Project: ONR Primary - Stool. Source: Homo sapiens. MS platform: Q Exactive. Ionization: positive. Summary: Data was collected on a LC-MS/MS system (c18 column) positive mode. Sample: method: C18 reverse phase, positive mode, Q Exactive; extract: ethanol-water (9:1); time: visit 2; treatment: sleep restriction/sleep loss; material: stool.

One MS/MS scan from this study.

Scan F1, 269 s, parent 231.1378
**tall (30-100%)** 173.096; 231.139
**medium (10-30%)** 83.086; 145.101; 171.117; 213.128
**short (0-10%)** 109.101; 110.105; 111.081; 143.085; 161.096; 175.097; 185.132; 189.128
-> Ion formula C15H19O2+; adduct and structure open.
Peak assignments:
  231.139 C15H19O2+ (precursor)
  213.128 C15H17O+ (H2O lost)
  189.128 C13H17O+ (C2H2O lost)
  185.132 C14H17+ (CH2O2 lost)
  173.096 C12H13O+ (C3H6O lost)
  171.117 C13H15+ (C2H4O2 lost)
  161.096 C11H13O+ (C4H6O lost)
  145.101 C11H13+ (C4H6O2 lost)
  143.085 C11H11+ (C4H8O2 lost)
  111.081 C7H11O+
  109.101 C8H13+
  83.086 C6H11+
